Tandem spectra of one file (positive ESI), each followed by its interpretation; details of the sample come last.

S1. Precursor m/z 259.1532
97.0652 / 0.65 <C6H9O+>
99.0444 / 0.60 <C5H7O2+>
111.0807 / 0.61 <C7H11O+>
127.0754 / 0.45 <C7H11O2+>
139.0753 / 0.43 <C8H11O2+>
177.1272 / 0.35 <C12H17O+>
205.1221 / 0.85 <C13H17O2+>
223.1326 / 1.00 <C13H19O3+>
241.1431 / 0.34 <C13H21O4+>
259.1517 / 0.37 <C13H23O5+ (precursor)>
Call: Ion formula C13H23O5+; adduct and structure open. Confidence 0.99. Retention 2.1 min.

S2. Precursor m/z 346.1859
85.0289 / 0.18 <C4H5O2+>
107.0495 / 1.00 <C7H7O+>
108.0527 / 0.09
137.0597 / 0.07 <C8H9O2+>
149.0960 / 0.39 <C10H13O+>
211.0752 / 0.59
225.0911 / 0.09
251.1064 / 0.07
253.0855 / 0.11
275.1047 / 0.08
Call: C16H28NO7+; most likely C16H24O7 as [M+NH4]+. No structure assigned. Confidence 0.99. Retention 2.2 min.
Ranked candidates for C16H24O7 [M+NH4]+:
  Rhododendrin, CC(CCc1ccc(O)cc1)OC1OC(CO)C(O)C(O)C1O: 46%
  CC(O)CCc1ccc(OC2OC(CO)C(O)C(O)C2O)cc1: 17%
  none of these: 37%

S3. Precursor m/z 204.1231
81.0704 / 0.18 <C6H9+>
95.0859 / 0.21 <C7H11+>
105.0701 / 0.08 <C8H9+>
123.0805 / 1.00
124.0838 / 0.11
141.0908 / 0.38 <C8H13O2+>
151.0752 / 0.29 <C9H11O2+>
169.0857 / 0.33 <C9H13O3+>
187.0963 / 0.86 <C9H15O4+>
188.0996 / 0.11
Call: Ion formula C9H18NO4+; adduct and structure open. Confidence 1.00. Retention 2.1 min.

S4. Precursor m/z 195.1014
93.0703 / 0.48 <C7H9+>
107.0858 / 0.52 <C8H11+>
109.0650 / 0.49 <C7H9O+>
135.0804 / 1.00
137.0598 / 0.40 <C8H9O2+>
137.0960 / 0.48 <C9H13O+>
149.0960 / 0.55 <C10H13O+>
153.0909 / 0.53 <C9H13O2+>
177.0909 / 0.52 <C11H13O2+>
195.1017 / 0.80 <C11H15O3+ (precursor)>
Call: Ion formula C11H15O3+; adduct and structure open. Confidence 1.00. Retention 2.1 min.

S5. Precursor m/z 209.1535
93.0703 / 0.44 <C7H9+>
99.0444 / 1.00 <C5H7O2+>
99.0808 / 0.69 <C6H11O+>
109.0650 / 0.32 <C7H9O+>
109.1014 / 0.73 <C8H13+>
127.0754 / 0.33 <C7H11O2+>
133.1011 / 0.55 <C10H13+>
151.1116 / 0.36 <C10H15O+>
153.0908 / 0.97 <C9H13O2+>
209.1533 / 0.31 <C13H21O2+ (precursor)>
Call: Ion formula C13H21O2+; adduct and structure open. Confidence 1.00. Retention 2.2 min.

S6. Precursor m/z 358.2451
86.0969 / 0.26
89.0602 / 0.73 <C4H9O2+>
103.0757 / 1.00 <C5H11O2+>
133.0859 / 0.54 <C6H13O3+>
144.1018 / 0.13
147.1015 / 0.40 <C7H15O3+>
177.1122 / 0.16 <C8H17O4+>
202.1073 / 0.10
207.0289 / 0.11
341.2163 / 0.37 <C15H33O8+>
Call: Ion formula C15H36NO8+; adduct and structure open. Likely class: Organooxygen compounds. Confidence 0.99. Retention 2.2 min.

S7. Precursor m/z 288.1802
76.0399 / 0.52 <C2H6NO2+>
85.0653 / 0.50 <C5H9O+>
93.0703 / 0.56 <C7H9+>
135.1168 / 0.59 <C10H15+>
149.1324 / 0.56 <C11H17+>
154.1226 / 1.00 <C9H16NO+>
159.1168 / 0.41 <C12H15+>
177.1273 / 0.98 <C12H17O+>
246.1699 / 0.41 <C12H24NO4+>
270.1696 / 0.51 <C14H24NO4+>
Call: C14H26NO5+; most likely C14H25NO5 as [M+H]+. No structure assigned. Confidence 0.92. Retention 2.2 min.

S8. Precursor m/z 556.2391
147.0439 / 0.07 <C9H7O2+>
167.0701 / 0.29 <C9H11O3+>
175.0752 / 0.40 <C11H11O2+>
181.0502 / 0.08 <C9H9O4+>
181.0856 / 0.36 <C10H13O3+>
193.0856 / 0.09 <C11H13O3+>
301.1065 / 0.14 <C17H17O5+>
329.1379 / 0.22 <C19H21O5+>
347.1485 / 1.00 <C19H23O6+>
348.1520 / 0.25
Call: C26H38NO12+; most likely C26H34O12 as [M+NH4]+. No structure assigned. Likely class: 2-arylbenzofuran flavonoids. Confidence 0.99. Retention 2.1 min.

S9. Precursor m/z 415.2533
87.0445 / 0.05 <C4H7O2+>
89.0602 / 1.00 <C4H9O2+>
90.0635 / 0.05
133.0860 / 0.59 <C6H13O3+>
134.0893 / 0.04
177.1120 / 0.13 <C8H17O4+>
Call: [M+H]+ of C18H38O10. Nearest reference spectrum Nonaethylene glycol, OCCOCCOCCOCCOCCOCCOCCOCCOCCO; the fit is partial, so an isomer is as likely. Compound class: Organooxygen compounds. Retention 2.2 min.

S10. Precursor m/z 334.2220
76.0399 / 1.00 <C2H6NO2+>
85.0653 / 0.64 <C5H9O+>
95.0859 / 0.55 <C7H11+>
107.0858 / 0.40 <C8H11+>
121.1013 / 0.58
187.1480 / 0.90 <C14H19+>
205.1585 / 0.77 <C14H21O+>
223.1690 / 0.57 <C14H23O2+>
280.1903 / 0.42 <C16H26NO3+>
298.2009 / 1.00 <C16H28NO4+>
Call: C16H32NO6+; most likely C16H31NO6 as [M+H]+. No structure assigned. Likely class: Carboxylic acids and derivatives. Confidence 0.98. Retention 2.2 min.
Ranked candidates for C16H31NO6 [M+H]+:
  O=C(O)CNC(=O)CCCCCCCC(O)C(O)CCCCO (in silico): 13%
  none of these: 87%

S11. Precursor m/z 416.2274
81.0704 / 0.12 <C6H9+>
84.0813 / 0.08 <C5H10N+>
102.0917 / 0.09 <C5H12NO+>
123.1169 / 0.42 <C9H15+>
145.0494 / 0.13 <C6H9O4+>
159.0650 / 0.25 <C7H11O4+>
202.1072 / 0.62 <C9H16NO4+>
216.1228 / 1.00 <C10H18NO4+>
217.1262 / 0.12
416.2274 / 0.62 <C20H34NO8+ (precursor)>
Call: C20H34NO8+; most likely C20H33NO8 as [M+H]+. No structure assigned. Confidence 0.96. Retention 2.2 min.

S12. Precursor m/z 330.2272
81.0704 / 0.06 <C6H9+>
84.0813 / 0.04
102.0917 / 1.00 <C5H12NO+>
103.0949 / 0.06
123.1169 / 0.19 <C9H15+>
128.1070 / 0.04
129.0546 / 0.05 <C6H9O3+>
200.1028 / 0.07
330.2271 / 0.48 <C17H32NO5+ (precursor)>
Call: C17H32NO5+; most likely C17H31NO5 as [M+H]+. No structure assigned. Likely class: Fatty Acyls. Confidence 0.90. Retention 2.2 min.
Ranked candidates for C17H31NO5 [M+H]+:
  CCOC(=O)CCC(=O)OC1CC(C)(C)N(CCO)C(C)(C)C1 (in silico): 20%
  CCOC(=O)CCC(=O)OC(C)N1C(C)(C)CC(O)CC1(C)C: 3%
  none of these: 77%

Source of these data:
Species: Homo sapiens
Mass spectrometer: Q Exactive
Preparation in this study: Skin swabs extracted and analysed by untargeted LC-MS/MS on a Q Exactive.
Sample: material: skin swab
Project: MS Person Group 2
